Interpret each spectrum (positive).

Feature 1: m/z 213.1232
70.065:999[C4H8N+] 72.081:158[C4H10N+] 86.096:232[C5H12N+] 116.071:93[C5H10NO2+] 213.123:88[C10H17N2O3+ precursor]
Which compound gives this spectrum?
Ion formula C10H17N2O3+; adduct and structure open. tR 359 s. Collision energy 50.

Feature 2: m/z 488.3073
56.050:92[C3H6N+] 70.065:999[C4H8N+] 86.097:278[C5H12N+] 104.053:160 183.037:76 215.139:76[C10H19N2O3+] 382.320:81
Which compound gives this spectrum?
Ion formula C22H42N5O7+; adduct and structure open. This ion alone may not settle the call. tR 360 s. Collision energy 50.

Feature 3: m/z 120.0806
56.049:64[C3H6N+] 74.060:65 77.038:31[C6H5+] 91.054:60[C7H7+] 93.070:95[C7H9+] 103.054:516[C8H7+] 120.081:999[C8H10N+ precursor]
Best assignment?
Ion formula C8H10N+; adduct and structure open. Possibly formed in the source. tR 360 s. Collision energy 50.

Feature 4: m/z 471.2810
70.065:999[C4H8N+] 86.096:340[C5H12N+] 112.112:42 183.149:266[C10H19N2O+] 211.144:150[C11H19N2O2+] 314.219:50 358.197:75[C16H28N3O6+]
Which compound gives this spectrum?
Level 3: related to the [M+H]+ ion of diprotin A, CCC(C)C(N)C(=O)N1CCCC1C(=O)NC(C(=O)O)C(C)CC, with +C5H7NO3 (+129.0426 Da). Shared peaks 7, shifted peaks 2. That gives C22H38N4O7 ([M+H]+). The formula is firmer than the structure. tR 359 s. Collision energy 50.

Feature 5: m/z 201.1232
55.054:122[C4H7+] 56.049:311[C3H6N+] 70.065:353[C4H8N+] 72.081:999[C4H10N+] 74.060:800[C3H8NO+] 101.071:258[C4H9N2O+] 110.096:106[C7H12N+] 128.107:264[C7H14NO+] 153.102:148[C8H13N2O+] 173.128:258[C8H17N2O2+]
What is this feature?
Ion formula C9H17N2O3+; adduct and structure open. tR 359 s. Collision energy 50.

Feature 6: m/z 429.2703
70.065:999[C4H8N+] 86.096:269[C5H12N+] 98.096:154[C6H12N+] 122.936:136 183.149:141[C10H19N2O+] 368.890:138
What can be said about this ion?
Ion formula C20H37N4O6+; adduct and structure open. tR 359 s. Collision energy 50.

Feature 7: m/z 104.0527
56.049:537[C3H6N+] 61.011:999[C2H5S+]
Which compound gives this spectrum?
Ion formula C4H10NS+; adduct and structure open. Possibly formed in the source. tR 360 s. Collision energy 50.

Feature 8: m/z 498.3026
69.070:123[C5H9+] 70.065:386[C4H8N+] 72.081:280[C4H10N+] 84.044:98[C4H6NO+] 86.096:999[C5H12N+] 116.071:96[C5H10NO2+] 158.093:90[C6H12N3O2+] 175.119:217[C6H15N4O2+] 183.113:132[C9H15N2O2+] 498.304:409[C22H40N7O6+ precursor]
Identity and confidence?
Ion formula C22H40N7O6+; adduct and structure open. tR 360 s. Collision energy 50.

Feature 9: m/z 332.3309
55.054:55[C4H7+] 58.065:261[C3H8N+] 69.070:75[C5H9+] 72.081:579[C4H10N+] 74.060:42 86.096:999[C5H12N+] 91.054:718[C7H7+] 185.165:179 240.269:170[C16H34N+] 332.331:264[C23H42N+ precursor]
Best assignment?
Likely formula C23H42N ([M]+, ion C23H42N+). tR 359 s. Collision energy 50.
Structure candidates for C23H42N [M]+, most likely first: benzyl-dodecyl-diethylazanium, CCCCCCCCCCCC[N+](CC)(CC)Cc1ccccc1 (0.17) | Benzyl-dimethyl-tetradecylammonium, CCCCCCCCCCCCCC[N+](C)(C)Cc1ccccc1 (0.07) | not listed (0.76)

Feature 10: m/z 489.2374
56.049:162[C3H6N+] 61.011:69[C2H5S+] 70.065:999[C4H8N+] 86.096:295[C5H12N+] 104.053:242[C4H10NS+] 183.149:184[C10H19N2O+] 201.105:52[C9H17N2OS+] 211.144:81[C11H19N2O2+] 342.184:55[C16H28N3O3S+] 358.197:73[C16H28N3O6+]
What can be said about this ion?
Likely formula C21H36N4O7S ([M+H]+, ion C21H37N4O7S+). Class: Polypeptides. tR 359 s. Collision energy 50.
Structure candidates for C21H36N4O7S [M+H]+, most likely first: CCC(C)C(NC(=O)C1CCCN1C(=O)C(N)CCSC)C(=O)NC(CCC(=O)O)C(=O)O (in silico) (0.15) | not listed (0.85)

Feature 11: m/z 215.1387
55.054:143[C4H7+] 70.065:707[C4H8N+] 71.068:247 72.081:999[C4H10N+] 84.081:65[C5H10N+] 144.081:162[C10H10N+]
Which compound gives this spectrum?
Ion formula C10H19N2O3+; adduct and structure open. Class: Carboxylic acids and derivatives. tR 361 s. Collision energy 50.

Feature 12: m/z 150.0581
56.049:999[C3H6N+] 61.011:639[C2H5S+] 74.024:56[C2H4NO2+] 74.060:49[C3H8NO+] 87.026:106[C4H7S+] 102.055:116[C4H8NO2+] 104.053:421[C4H10NS+] 133.032:285[C5H9O2S+]
What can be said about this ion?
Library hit: Methionine; C5H11NO2S; [M+H]+; C(N)(CCSC)C(=O)O. tR 361 s. Collision energy 50.

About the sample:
Organism or sample type: Escherichia coli
MS platform: Thermo Orbitrap Exploris 240
Sample metadata: dose: 4x MIC; time: 4 h; material: culture supernatant; strain: clinical isolate
Dataset: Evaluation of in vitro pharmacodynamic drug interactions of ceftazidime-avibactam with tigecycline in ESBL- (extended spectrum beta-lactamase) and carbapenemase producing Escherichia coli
